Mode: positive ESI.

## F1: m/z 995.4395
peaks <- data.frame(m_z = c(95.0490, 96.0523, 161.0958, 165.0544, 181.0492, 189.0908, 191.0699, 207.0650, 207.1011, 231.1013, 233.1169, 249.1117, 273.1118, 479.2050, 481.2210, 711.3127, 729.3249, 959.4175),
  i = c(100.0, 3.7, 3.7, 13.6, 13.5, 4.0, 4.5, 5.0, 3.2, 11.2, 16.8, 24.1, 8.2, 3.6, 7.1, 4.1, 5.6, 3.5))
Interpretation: Unassigned. Retention time: 7.3 min.

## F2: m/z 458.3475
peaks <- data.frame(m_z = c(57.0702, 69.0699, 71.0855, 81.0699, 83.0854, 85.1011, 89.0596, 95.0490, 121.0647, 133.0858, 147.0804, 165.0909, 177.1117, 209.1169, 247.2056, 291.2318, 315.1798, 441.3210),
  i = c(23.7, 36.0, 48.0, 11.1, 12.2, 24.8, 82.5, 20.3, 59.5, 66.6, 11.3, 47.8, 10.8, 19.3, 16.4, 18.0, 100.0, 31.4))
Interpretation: The ion is C25H48NO6+. Retention time: 7.1 min.
Assigned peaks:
441.3210 = C25H45O6+ (NH3 lost)
315.1798 = C16H27O6+
247.2056 = C17H27O+
209.1169 = C12H17O3+
165.0909 = C10H13O2+
147.0804 = C10H11O+
121.0647 = C8H9O+
95.0490 = C6H7O+
85.1011 = C6H13+
83.0854 = C6H11+
81.0699 = C6H9+
71.0855 = C5H11+
69.0699 = C5H9+
57.0702 = C4H9+

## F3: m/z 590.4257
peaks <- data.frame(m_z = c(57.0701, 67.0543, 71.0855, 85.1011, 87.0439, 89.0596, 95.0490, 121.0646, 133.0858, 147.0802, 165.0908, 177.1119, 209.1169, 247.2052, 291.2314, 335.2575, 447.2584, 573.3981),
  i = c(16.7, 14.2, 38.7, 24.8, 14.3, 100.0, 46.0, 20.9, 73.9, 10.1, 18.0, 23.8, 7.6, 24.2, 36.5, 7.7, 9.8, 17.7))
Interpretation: The ion is C31H60NO9+. Class: Phenol ethers. Retention time: 7.1 min.
Assigned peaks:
573.3981 = C31H57O9+ (NH3 lost)
447.2584 = C22H39O9+
291.2314 = C19H31O2+
247.2052 = C17H27O+
209.1169 = C12H17O3+
165.0908 = C10H13O2+
147.0802 = C10H11O+
121.0646 = C8H9O+
95.0490 = C6H7O+
87.0439 = C4H7O2+
85.1011 = C6H13+
71.0855 = C5H11+
67.0543 = C5H7+
57.0701 = C4H9+

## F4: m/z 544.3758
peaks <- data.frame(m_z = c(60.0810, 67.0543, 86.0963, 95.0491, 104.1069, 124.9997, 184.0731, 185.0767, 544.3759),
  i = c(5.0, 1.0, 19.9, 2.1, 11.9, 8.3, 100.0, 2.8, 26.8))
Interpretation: The ion is C29H55NO6P+. Retention time: 7.1 min.
Ranked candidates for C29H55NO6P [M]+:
CC1CC=CCCC=CCCCCCCCCCCCCC(OP(=O)(O)OCC[N+](C)(C)C)CC(=O)O1, p=11%
not listed, p=89%
Assigned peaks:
544.3759 = precursor
184.0731 = C5H15NO4P+
124.9997 = C2H6O4P+
104.1069 = C5H14NO+
86.0963 = C5H12N+
60.0810 = C3H10N+

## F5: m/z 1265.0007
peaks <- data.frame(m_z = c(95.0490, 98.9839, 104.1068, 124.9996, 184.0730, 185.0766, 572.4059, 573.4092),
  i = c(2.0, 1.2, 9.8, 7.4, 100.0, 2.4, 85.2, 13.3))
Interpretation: Unassigned. Retention time: 7.3 min.

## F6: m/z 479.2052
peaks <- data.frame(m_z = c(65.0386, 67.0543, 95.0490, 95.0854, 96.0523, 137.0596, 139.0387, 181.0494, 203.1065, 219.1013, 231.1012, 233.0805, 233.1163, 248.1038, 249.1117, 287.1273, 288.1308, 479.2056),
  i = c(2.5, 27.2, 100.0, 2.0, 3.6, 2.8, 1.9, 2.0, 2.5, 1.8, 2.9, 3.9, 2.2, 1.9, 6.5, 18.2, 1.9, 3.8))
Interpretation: The ion is C28H31O7+. Retention time: 7.3 min.
Assigned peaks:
479.2056 = precursor
287.1273 = C17H19O4+
249.1117 = C14H17O4+
95.0490 = C6H7O+
67.0543 = C5H7+

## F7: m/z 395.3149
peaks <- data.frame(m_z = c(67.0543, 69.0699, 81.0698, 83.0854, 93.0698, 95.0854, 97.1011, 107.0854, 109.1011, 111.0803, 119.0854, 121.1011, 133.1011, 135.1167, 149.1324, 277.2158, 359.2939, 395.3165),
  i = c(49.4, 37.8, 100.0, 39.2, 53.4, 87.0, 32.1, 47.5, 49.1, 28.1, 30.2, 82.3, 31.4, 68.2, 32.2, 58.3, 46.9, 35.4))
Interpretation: The ion is C24H43O4+. Retention time: 7.2 min.
Assigned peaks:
395.3165 = precursor
359.2939 = C24H39O2+ (2 H2O lost)
277.2158 = C18H29O2+
149.1324 = C11H17+
135.1167 = C10H15+
133.1011 = C10H13+
121.1011 = C9H13+
119.0854 = C9H11+
111.0803 = C7H11O+
109.1011 = C8H13+
107.0854 = C8H11+
97.1011 = C7H13+
95.0854 = C7H11+
93.0698 = C7H9+
83.0854 = C6H11+
81.0698 = C6H9+
69.0699 = C5H9+
67.0543 = C5H7+

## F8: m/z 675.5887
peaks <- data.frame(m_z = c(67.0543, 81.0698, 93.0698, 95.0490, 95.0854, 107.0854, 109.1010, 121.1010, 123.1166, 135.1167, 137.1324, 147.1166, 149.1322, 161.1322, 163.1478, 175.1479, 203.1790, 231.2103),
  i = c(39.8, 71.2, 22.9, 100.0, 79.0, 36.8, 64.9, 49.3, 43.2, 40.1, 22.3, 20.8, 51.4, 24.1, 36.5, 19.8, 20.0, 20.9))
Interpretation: C43H79O5+ fits the precursor and fragments; [M+H]+ of C43H78O5. Structure not assigned. Retention time: 7.3 min.
Assigned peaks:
231.2103 = C17H27+
203.1790 = C15H23+
175.1479 = C13H19+
163.1478 = C12H19+
161.1322 = C12H17+
149.1322 = C11H17+
147.1166 = C11H15+
137.1324 = C10H17+
135.1167 = C10H15+
123.1166 = C9H15+
121.1010 = C9H13+
109.1010 = C8H13+
107.0854 = C8H11+
95.0854 = C7H11+
95.0490 = C6H7O+
93.0698 = C7H9+
81.0698 = C6H9+
67.0543 = C5H7+

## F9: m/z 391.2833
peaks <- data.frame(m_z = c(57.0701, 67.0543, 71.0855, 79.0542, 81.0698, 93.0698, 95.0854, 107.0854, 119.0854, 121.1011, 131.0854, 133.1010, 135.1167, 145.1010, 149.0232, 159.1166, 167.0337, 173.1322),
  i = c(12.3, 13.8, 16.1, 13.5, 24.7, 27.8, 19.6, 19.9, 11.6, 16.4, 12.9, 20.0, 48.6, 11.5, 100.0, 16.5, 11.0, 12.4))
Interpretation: The ion is C24H39O4+. Retention time: 7.1 min.
Assigned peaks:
173.1322 = C13H17+
167.0337 = C8H7O4+
159.1166 = C12H15+
149.0232 = C8H5O3+
145.1010 = C11H13+
135.1167 = C10H15+
133.1010 = C10H13+
131.0854 = C10H11+
121.1011 = C9H13+
119.0854 = C9H11+
107.0854 = C8H11+
95.0854 = C7H11+
93.0698 = C7H9+
81.0698 = C6H9+
79.0542 = C6H7+
71.0855 = C5H11+
67.0543 = C5H7+
57.0701 = C4H9+

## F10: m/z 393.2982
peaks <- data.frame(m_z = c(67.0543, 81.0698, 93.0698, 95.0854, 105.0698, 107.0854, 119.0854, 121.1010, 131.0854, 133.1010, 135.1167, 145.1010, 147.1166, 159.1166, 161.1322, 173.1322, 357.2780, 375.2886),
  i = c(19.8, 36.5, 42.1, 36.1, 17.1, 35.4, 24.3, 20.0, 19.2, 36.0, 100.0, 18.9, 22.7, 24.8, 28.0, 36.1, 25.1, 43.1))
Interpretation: Ion formula probably C24H41O4+. Retention time: 7.3 min.
Assigned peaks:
375.2886 = C24H39O3+ (H2O lost)
357.2780 = C24H37O2+ (2 H2O lost)
173.1322 = C13H17+
161.1322 = C12H17+
159.1166 = C12H15+
147.1166 = C11H15+
145.1010 = C11H13+
135.1167 = C10H15+
133.1010 = C10H13+
131.0854 = C10H11+
121.1010 = C9H13+
119.0854 = C9H11+
107.0854 = C8H11+
105.0698 = C8H9+
95.0854 = C7H11+
93.0698 = C7H9+
81.0698 = C6H9+
67.0543 = C5H7+

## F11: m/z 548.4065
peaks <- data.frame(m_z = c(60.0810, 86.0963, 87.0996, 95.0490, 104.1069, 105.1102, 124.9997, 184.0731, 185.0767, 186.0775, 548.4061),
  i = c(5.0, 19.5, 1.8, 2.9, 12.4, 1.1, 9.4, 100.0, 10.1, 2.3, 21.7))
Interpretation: C29H59NO6P+ fits the precursor and fragments; [M+H]+ of C29H58NO6P. Structure not assigned. Retention time: 7.2 min.
Assigned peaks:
548.4061 = precursor
184.0731 = C5H15NO4P+
124.9997 = C2H6O4P+
104.1069 = C5H14NO+
86.0963 = C5H12N+
60.0810 = C3H10N+

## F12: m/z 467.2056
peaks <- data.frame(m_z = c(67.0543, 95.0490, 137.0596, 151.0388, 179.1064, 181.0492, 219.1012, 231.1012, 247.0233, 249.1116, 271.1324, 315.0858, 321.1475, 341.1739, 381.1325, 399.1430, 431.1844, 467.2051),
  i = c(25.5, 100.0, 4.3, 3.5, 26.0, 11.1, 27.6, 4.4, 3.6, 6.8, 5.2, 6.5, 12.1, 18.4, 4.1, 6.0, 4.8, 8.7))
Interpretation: The ion is C27H31O7+. Retention time: 7.2 min.
Assigned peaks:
467.2051 = precursor
431.1844 = C27H27O5+ (2 H2O lost)
399.1430 = C22H23O7+ (C5H8 lost)
381.1325 = C22H21O6+ (C5H10O lost)
341.1739 = C21H25O4+
321.1475 = C21H21O3+
315.0858 = C17H15O6+
271.1324 = C17H19O3+
249.1116 = C14H17O4+
231.1012 = C14H15O3+
219.1012 = C13H15O3+
181.0492 = C9H9O4+
179.1064 = C11H15O2+
137.0596 = C8H9O2+
95.0490 = C6H7O+
67.0543 = C5H7+

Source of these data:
Species named by the depositors: Alternaria
MS platform: Q Exactive
Preparation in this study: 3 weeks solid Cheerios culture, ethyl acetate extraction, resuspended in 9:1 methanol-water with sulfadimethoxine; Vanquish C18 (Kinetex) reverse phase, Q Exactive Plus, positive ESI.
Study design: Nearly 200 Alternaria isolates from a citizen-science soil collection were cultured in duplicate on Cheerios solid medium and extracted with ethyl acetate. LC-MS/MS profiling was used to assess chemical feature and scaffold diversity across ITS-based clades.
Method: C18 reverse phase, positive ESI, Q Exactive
Material: fungal culture extract
Time: 3 weeks
Extract: ethyl acetate
Data set: Chemical and Genetic Fungal Diversity
Repository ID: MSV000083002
